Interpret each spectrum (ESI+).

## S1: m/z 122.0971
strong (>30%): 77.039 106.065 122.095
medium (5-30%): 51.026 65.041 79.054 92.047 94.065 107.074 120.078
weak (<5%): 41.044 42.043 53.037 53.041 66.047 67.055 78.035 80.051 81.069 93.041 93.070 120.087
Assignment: Level 3: C8H11N | [M+H]+ | 2,4-Dimethylaniline or isomer | Cc1ccc(N)c(C)c1 Ambiguous: N-methylbenzylamine (CNCc1ccccc1) fits too. Compound class: Benzenoids > Benzene and substituted derivatives. Retention time: 41 s.
Peaks:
- 107.074 C7H9N+•
- 106.065 C7H8N+ (CH4 lost)
- 79.054 C6H7+ (C2H5N lost)
- 77.039 C6H5+ (C2H7N lost)

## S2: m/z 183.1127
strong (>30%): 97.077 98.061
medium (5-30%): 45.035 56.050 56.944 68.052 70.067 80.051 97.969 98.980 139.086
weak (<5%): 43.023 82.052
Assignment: The ion is C9H15N2O2+. (p = 0.99). Retention time: 134 s.
Peaks:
- 139.086 C7H11N2O+ (C2H4O lost)
- 98.061 C5H8NO+ (C4H7NO lost)
- 97.077 C5H9N2+ (C4H6O2 lost)
- 56.050 C3H6N+
- 45.035 C2H5O+

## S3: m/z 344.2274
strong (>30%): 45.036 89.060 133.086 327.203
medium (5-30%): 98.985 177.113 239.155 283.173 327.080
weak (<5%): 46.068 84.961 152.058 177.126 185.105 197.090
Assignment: [M+NH4]+ of C14H30O8: heptaethylene glycol, OCCOCCOCCOCCOCCOCCOCCO. Class: Organooxygen compounds. (p = 0.91). Retention time: 137 s.
Peaks:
- 327.203 C14H31O8+ (NH3 lost)
- 177.113 C8H17O4+ (piece *CCOCCOCCOCCO)
- 133.086 C6H13O3+ (piece *CCOCCOCCO)
- 89.060 C4H9O2+ (piece *CCOCCO)
Candidates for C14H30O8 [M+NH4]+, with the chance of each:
- heptaethylene glycol, OCCOCCOCCOCCOCCOCCOCCO (0.91)
- not listed (0.09)

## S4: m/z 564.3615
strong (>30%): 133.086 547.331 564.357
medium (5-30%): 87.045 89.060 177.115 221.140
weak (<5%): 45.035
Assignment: The ion is C24H54NO13+. Class: Organooxygen compounds. (p = 1.00). Retention time: 153 s.
Peaks:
- 564.357 precursor
- 547.331 C24H51O13+ (NH3 lost)
- 221.140 C10H21O5+
- 177.115 C11H15NO+•
- 133.086 C6H13O3+
- 89.060 C4H9O2+
- 87.045 C4H7O2+

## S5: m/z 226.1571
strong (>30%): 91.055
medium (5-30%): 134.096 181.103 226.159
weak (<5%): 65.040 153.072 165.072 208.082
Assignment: The ion is C16H20N+. (p = 1.00). Retention time: 156 s.
Peaks:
- 226.159 precursor
- 134.096 C9H12N+ (C7H8 lost)
- 91.055 C7H7+

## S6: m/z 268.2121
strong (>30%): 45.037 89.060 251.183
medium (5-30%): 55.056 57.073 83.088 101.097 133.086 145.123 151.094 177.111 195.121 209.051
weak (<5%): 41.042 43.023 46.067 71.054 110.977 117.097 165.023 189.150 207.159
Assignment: The ion is C12H30NO5+. This ion alone may not settle the call. (p = 0.90). Retention time: 219 s.
Peaks:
- 207.159 C10H23O4+ (C2H7NO lost)
- 145.123 C8H17O2+
- 133.086 C6H13O3+
- 101.097 C6H13O+
- 89.060 C4H9O2+
- 55.056 C4H7+

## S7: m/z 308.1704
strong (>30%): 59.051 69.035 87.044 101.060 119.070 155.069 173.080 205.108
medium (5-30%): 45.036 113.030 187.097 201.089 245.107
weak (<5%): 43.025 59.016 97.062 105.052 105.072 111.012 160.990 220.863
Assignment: Likely formula C13H22O7 ([M+NH4]+, ion C13H26NO7+). Class: Carboxylic acids and derivatives. (p = 0.99). Retention time: 220 s.
Peaks:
- 205.108 C9H17O5+
- 187.097 C9H15O4+
- 119.070 C5H11O3+
- 101.060 C5H9O2+
- 87.044 C4H7O2+
- 69.035 C4H5O+
Candidates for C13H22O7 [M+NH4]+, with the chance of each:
- COC(=O)CC(C)OC(=O)CC(C)OC(=O)CC(C)O (0.46)
- not listed (0.54)

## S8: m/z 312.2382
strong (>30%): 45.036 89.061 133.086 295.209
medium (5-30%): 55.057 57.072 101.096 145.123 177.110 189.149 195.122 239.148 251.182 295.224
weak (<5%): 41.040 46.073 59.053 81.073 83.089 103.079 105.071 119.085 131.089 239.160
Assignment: Likely formula C14H30O6 ([M+NH4]+, ion C14H34NO6+). Class: Organooxygen compounds. (p = 0.92). Retention time: 232 s.
Peaks:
- 239.148 C10H23O6+ (C4H11N lost)
- 195.122 C8H19O5+
- 145.123 C8H17O2+
- 133.086 C6H13O3+
- 101.096 C6H13O+
- 89.061 C4H9O2+
Candidates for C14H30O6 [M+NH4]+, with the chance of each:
- 2-[2-[2-[2-(2-butoxyethoxy)ethoxy]ethoxy]ethoxy]ethanol, CCCCOCCOCCOCCOCCOCCO (0.46)
- not listed (0.54)

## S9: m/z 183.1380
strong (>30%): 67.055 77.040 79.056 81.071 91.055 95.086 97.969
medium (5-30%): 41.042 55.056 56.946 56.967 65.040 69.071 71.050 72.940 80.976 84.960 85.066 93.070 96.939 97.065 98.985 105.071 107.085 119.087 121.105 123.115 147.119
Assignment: The ion is C11H19O2+. (p = 1.00). Retention time: 243 s.
Peaks:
- 119.087 C9H11+ (C2H8O2 lost)
- 107.085 C8H11+ (C3H8O2 lost)
- 105.071 C8H9+ (C3H10O2 lost)
- 97.065 C6H9O+ (C5H10O lost)
- 95.086 C7H11+ (C4H8O2 lost)
- 93.070 C7H9+ (C4H10O2 lost)
- 91.055 C7H7+ (C4H12O2 lost)
- 85.066 C5H9O+ (C6H10O lost)
- 81.071 C6H9+
- 79.056 C6H7+
- 77.040 C6H5+
- 71.050 C4H7O+
- 67.055 C5H7+
- 65.040 C5H5+

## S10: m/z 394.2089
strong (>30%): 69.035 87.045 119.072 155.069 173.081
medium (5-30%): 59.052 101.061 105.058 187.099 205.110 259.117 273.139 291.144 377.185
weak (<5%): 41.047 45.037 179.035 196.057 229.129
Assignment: Likely formula C17H28O9 ([M+NH4]+, ion C17H32NO9+). Class: Carboxylic acids and derivatives. (p = 0.96). Retention time: 257 s.
Peaks:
- 291.144 C13H23O7+
- 259.117 C12H19O6+
- 205.110 C12H15NO2+•
- 187.099 C12H13NO+•
- 173.081 C8H13O4+
- 119.072 C5H11O3+
- 101.061 C5H9O2+
- 87.045 C4H7O2+
- 69.035 C4H5O+
Candidates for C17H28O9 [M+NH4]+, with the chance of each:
- COC(=O)CC(C)OC(=O)CC(C)OC(=O)CC(C)OC(=O)CC(C)O (in silico) (0.18)
- not listed (0.82)

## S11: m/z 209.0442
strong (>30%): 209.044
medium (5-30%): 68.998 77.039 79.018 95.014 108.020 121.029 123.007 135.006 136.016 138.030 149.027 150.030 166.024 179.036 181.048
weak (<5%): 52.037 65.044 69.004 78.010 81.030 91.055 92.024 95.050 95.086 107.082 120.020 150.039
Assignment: The ion is C10H9O5+. (p = 1.00). Retention time: 258 s.
Peaks:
- 209.044 precursor
- 150.030 C8H6O3+•
- 136.016 C7H4O3+•
- 121.029 C7H5O2+ (C3H4O3 lost)
- 120.020 C7H4O2+•
- 108.020 C6H4O2+•
- 95.050 C6H7O+
- 95.014 C5H3O2+
- 91.055 C7H7+
- 79.018 C5H3O+
- 77.039 C6H5+
- 68.998 C3HO2+
Candidates, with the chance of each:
- 5,6-dimethoxy-1-benzofuran-4,7-dione, COC1=C(OC)C(=O)c2occc2C1=O as [M+H]+ (0.10)
- COC(=O)c1cc(O)cc(OC)c1C(=O)O as [M+H-H2O]+ (in silico) (0.09)
- 4,6-dimethoxy-1-benzofuran-2,3-dione, COc1cc(OC)c2c(c1)OC(=O)C2=O as [M+H]+ (0.06)
- not listed (0.75)

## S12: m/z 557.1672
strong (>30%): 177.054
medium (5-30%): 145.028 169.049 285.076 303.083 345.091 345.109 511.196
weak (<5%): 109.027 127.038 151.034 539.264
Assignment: The ion is C28H29O12+. Class: Cinnamic acids and derivatives. (p = 0.91). Retention time: 260 s.
Peaks:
- 345.091 C25H13O2+
- 285.076 C16H13O5+
- 177.054 C10H9O3+
- 169.049 C8H9O4+
- 145.028 C9H5O2+

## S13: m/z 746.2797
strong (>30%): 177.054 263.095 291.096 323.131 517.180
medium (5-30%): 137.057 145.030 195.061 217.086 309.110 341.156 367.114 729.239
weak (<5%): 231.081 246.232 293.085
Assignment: The ion is C40H44NO13+. (p = 1.00). Retention time: 292 s.
Peaks:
- 517.180 C22H31NO13+•
- 367.114 C28H15O+
- 341.156 C24H21O2+
- 323.131 C20H19O4+
- 291.096 C11H17NO8+•
- 263.095 C17H13NO2+•
- 231.081 C17H11O+
- 217.086 C13H13O3+
- 177.054 C10H9O3+
- 145.030 C9H5O2+

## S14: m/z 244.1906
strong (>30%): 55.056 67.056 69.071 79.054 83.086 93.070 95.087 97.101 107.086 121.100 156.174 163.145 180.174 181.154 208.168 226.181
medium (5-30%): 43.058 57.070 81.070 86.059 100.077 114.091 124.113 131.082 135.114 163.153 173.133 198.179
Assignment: Likely formula C13H25NO3 ([M+H]+, ion C13H26NO3+). Class: Fatty Acyls. (p = 0.94). Retention time: 294 s.
Peaks:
- 226.181 C13H24NO2+ (H2O lost)
- 180.174 C12H22N+ (CH2O2 + H2O lost)
- 173.133 C13H17+ (H9NO3 lost)
- 156.174 C10H22N+ (C3H4O3 lost)
- 124.113 C8H14N+
- 121.100 C9H13+
- 114.091 C6H12NO+
- 107.086 C8H11+
- 97.101 C7H13+
- 93.070 C7H9+
- 83.086 C6H11+
- 81.070 C6H9+
- 79.054 C6H7+
- 69.071 C5H9+
- 67.056 C5H7+
- 57.070 C4H9+
Candidates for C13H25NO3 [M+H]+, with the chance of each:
- 13-amino-13-oxotridecanoic acid, NC(=O)CCCCCCCCCCCC(=O)O (in silico) (0.21)
- not listed (0.79)

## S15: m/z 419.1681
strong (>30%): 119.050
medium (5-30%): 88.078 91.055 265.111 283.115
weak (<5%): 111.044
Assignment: Likely formula C22H26O8 ([M+H]+, ion C22H27O8+). Class: Benzene and substituted derivatives. (p = 0.91). Retention time: 294 s.
Peaks:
- 283.115 C21H15O+
- 119.050 C8H7O+
- 91.055 C7H7+

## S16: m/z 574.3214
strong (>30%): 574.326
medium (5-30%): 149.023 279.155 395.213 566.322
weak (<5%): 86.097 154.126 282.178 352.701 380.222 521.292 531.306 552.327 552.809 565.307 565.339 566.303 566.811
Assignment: Unknown. Retention time: 323 s.

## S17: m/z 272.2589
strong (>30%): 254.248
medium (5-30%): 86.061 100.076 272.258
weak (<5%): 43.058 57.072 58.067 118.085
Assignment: The ion is C16H34NO2+. May be an in-source fragment. (p = 1.00). Retention time: 348 s.
Peaks:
- 272.258 precursor
- 254.248 C16H32NO+ (H2O lost)
- 100.076 C5H10NO+
- 86.061 C4H8NO+

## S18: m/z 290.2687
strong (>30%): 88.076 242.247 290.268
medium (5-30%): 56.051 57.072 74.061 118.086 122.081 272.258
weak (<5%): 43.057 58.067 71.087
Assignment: The ion is C16H36NO3+. Class: Organonitrogen compounds. (p = 0.99). Retention time: 357 s.
Peaks:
- 290.268 precursor
- 272.258 C16H34NO2+ (H2O lost)
- 242.247 C15H32NO+ (CH4O2 lost)
- 122.081 C4H12NO3+
- 118.086 C5H12NO2+
- 88.076 C4H10NO+
- 74.061 C3H8NO+

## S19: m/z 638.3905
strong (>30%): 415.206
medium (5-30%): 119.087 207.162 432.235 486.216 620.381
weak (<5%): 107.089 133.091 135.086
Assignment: Best formula C41H49F2N3O as [M+H]+; not identified further. Retention time: 363 s.
Peaks:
- 620.381 C41H48F2N3+ (H2O lost)
- 432.235 C31H30NO+
- 415.206 C31H27O+
- 207.162 C13H21NO+•

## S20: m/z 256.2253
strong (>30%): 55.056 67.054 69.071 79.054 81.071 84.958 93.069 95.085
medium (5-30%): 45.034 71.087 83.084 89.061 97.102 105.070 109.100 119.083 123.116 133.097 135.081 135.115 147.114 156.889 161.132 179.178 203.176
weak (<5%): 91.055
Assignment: The ion is C15H30NO2+. (p = 1.00). Retention time: 365 s.
Peaks:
- 161.132 C12H17+ (C3H13NO2 lost)
- 135.081 C9H11O+
- 123.116 C9H15+
- 109.100 C8H13+
- 105.070 C8H9+
- 97.102 C7H13+
- 95.085 C7H11+
- 91.055 C7H7+
- 81.071 C6H9+
- 79.054 C6H7+
- 71.087 C5H11+
- 69.071 C5H9+
- 67.054 C5H7+
- 55.056 C4H7+
- 45.034 C2H5O+

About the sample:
Source given for the study: unidentified soil organisms
Mass spectrometer: TripleTOF 5600
Study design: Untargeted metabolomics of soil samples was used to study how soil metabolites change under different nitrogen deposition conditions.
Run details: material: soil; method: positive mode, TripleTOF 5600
Title: Nitrogen deposition soil samples
